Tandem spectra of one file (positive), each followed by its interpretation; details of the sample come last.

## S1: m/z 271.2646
55.0552 10 C4H7+
57.0710 49 C4H9+
59.0501 3 C3H7O+
69.0708 19 C5H9+
71.0502 3 C4H7O+
71.0865 31 C5H11+
73.0656 7 C4H9O+
81.0707 3 C6H9+
83.0863 20 C6H11+
85.1019 16 C6H13+
95.0862 4 C7H11+
97.0654 6 C6H9O+
97.1017 10 C7H13+
103.0760 35 C5H11O2+
107.0861 3 C8H11+
111.1174 3 C8H15+
117.0915 20 C6H13O2+
121.1015 3 C9H13+
125.0962 4 C8H13O+
131.1068 8 C7H15O2+
135.1169 4 C10H15+
271.2632 100 precursor
Assignment: Ion C17H35O2+, likely [M+H]+ of C17H34O2; structure open. Confidence 0.98. RT = 2914 s.
Structure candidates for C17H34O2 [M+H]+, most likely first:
- Methyl hexadecanoate, CCCCCCCCCCCCCCCC(=O)OC (0.38)
- none of these (0.62)

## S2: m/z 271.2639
55.0552 10 C4H7+
57.0709 48 C4H9+
67.0553 4 C5H7+
69.0708 17 C5H9+
71.0864 30 C5H11+
73.0656 3 C4H9O+
81.0709 6 C6H9+
83.0862 17 C6H11+
85.1018 14 C6H13+
93.0703 3 C7H9+
95.0863 4 C7H11+
97.1018 9 C7H13+
103.0759 32 C5H11O2+
109.1016 3 C8H13+
111.0807 7 C7H11O+
117.0912 23 C6H13O2+
121.1014 7 C9H13+
125.0966 4 C8H13O+
131.1065 3 C7H15O2+
135.1172 3 C10H15+
196.2056 3
271.2632 100 precursor
Assignment: Ion C17H35O2+, likely [M+H]+ of C17H34O2; structure open. Class: Fatty Acyls. Confidence 0.99. RT = 2924 s.
Structure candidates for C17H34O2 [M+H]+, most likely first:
- Methyl hexadecanoate, CCCCCCCCCCCCCCCC(=O)OC (0.38)
- none of these (0.62)

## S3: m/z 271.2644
55.0553 9 C4H7+
57.0710 51 C4H9+
59.0501 2 C3H7O+
69.0708 19 C5H9+
71.0865 31 C5H11+
73.0657 4 C4H9O+
83.0864 17 C6H11+
85.1020 14 C6H13+
89.0605 3
93.0705 4 C7H9+
95.0862 10 C7H11+
97.0655 4 C6H9O+
97.1018 12 C7H13+
101.0599 3 C5H9O2+
103.0760 39 C5H11O2+
109.1015 4 C8H13+
111.0808 3 C7H11O+
117.0915 26 C6H13O2+
121.1018 4 C9H13+
131.1066 4 C7H15O2+
135.1167 9 C10H15+
271.2632 100 precursor
Assignment: Ion C17H35O2+, likely [M+H]+ of C17H34O2; structure open. Confidence 0.98. RT = 2919 s.
Structure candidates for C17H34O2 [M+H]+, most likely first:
- Methyl hexadecanoate, CCCCCCCCCCCCCCCC(=O)OC (0.38)
- none of these (0.62)

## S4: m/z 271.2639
55.0553 11 C4H7+
57.0709 52 C4H9+
67.0554 3 C5H7+
69.0709 20 C5H9+
71.0499 3 C4H7O+
71.0865 30 C5H11+
81.0707 8 C6H9+
83.0863 18 C6H11+
85.1020 16 C6H13+
89.0602 4
93.0703 3 C7H9+
95.0861 8 C7H11+
97.1017 14 C7H13+
103.0759 36 C5H11O2+
109.1016 6 C8H13+
111.0810 3 C7H11O+
111.1175 3 C8H15+
117.0914 22 C6H13O2+
121.1017 7 C9H13+
131.1068 7 C7H15O2+
135.1167 7 C10H15+
271.2631 100 precursor
Assignment: Ion C17H35O2+, likely [M+H]+ of C17H34O2; structure open. Class: Fatty Acyls. Confidence 0.99. RT = 2926 s.
Structure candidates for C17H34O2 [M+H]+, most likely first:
- Methyl hexadecanoate, CCCCCCCCCCCCCCCC(=O)OC (0.38)
- none of these (0.62)

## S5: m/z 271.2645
55.0554 13 C4H7+
57.0710 67 C4H9+
59.0503 5 C3H7O+
69.0708 26 C5H9+
71.0865 30 C5H11+
73.0658 4 C4H9O+
81.0708 10 C6H9+
83.0864 21 C6H11+
85.1020 12 C6H13+
89.0606 4
95.0863 10 C7H11+
97.1019 14 C7H13+
101.0606 4 C5H9O2+
103.0759 39 C5H11O2+
107.0860 8 C8H11+
109.1017 4 C8H13+
117.0912 20 C6H13O2+
125.0967 3 C8H13O+
131.1071 5 C7H15O2+
135.1170 3 C10H15+
149.1318 3
271.2631 100 precursor
Assignment: Ion C17H35O2+, likely [M+H]+ of C17H34O2; structure open. Confidence 0.98. RT = 2917 s.
Structure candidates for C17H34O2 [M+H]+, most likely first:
- Methyl hexadecanoate, CCCCCCCCCCCCCCCC(=O)OC (0.38)
- none of these (0.62)

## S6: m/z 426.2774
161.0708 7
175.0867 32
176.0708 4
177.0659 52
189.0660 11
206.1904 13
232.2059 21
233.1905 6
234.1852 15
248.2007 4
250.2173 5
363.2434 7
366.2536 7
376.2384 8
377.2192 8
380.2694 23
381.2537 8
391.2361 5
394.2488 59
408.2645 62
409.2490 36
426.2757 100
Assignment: No annotation. RT = 2916 s

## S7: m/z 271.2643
55.0553 12 C4H7+
57.0710 53 C4H9+
69.0710 23 C5H9+
71.0502 3 C4H7O+
71.0865 27 C5H11+
73.0656 3 C4H9O+
81.0707 4 C6H9+
83.0863 19 C6H11+
85.1021 16 C6H13+
89.0603 4
95.0860 6 C7H11+
97.1017 13 C7H13+
101.0605 3 C5H9O2+
103.0760 34 C5H11O2+
109.1017 8 C8H13+
111.0812 3 C7H11O+
117.0913 19 C6H13O2+
121.1015 4 C9H13+
131.1068 7 C7H15O2+
135.1168 3 C10H15+
149.1323 3
271.2632 100 precursor
Assignment: Ion C17H35O2+, likely [M+H]+ of C17H34O2; structure open. Confidence 0.99. RT = 2920 s.
Structure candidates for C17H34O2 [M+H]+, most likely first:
- Methyl hexadecanoate, CCCCCCCCCCCCCCCC(=O)OC (0.38)
- none of these (0.62)

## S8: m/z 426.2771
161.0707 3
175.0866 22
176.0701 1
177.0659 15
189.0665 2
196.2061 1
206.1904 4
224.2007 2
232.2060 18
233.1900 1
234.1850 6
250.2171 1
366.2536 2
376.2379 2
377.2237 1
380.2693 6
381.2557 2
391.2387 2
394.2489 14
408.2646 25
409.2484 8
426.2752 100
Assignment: No confident match or formula. RT = 2923 s

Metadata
Source: Streptomyces coelicolor
Instrument: Diones UltiMate 3000
Preparation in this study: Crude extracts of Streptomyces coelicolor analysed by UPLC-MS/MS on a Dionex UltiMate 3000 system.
Study: Streptomyces data August 2019
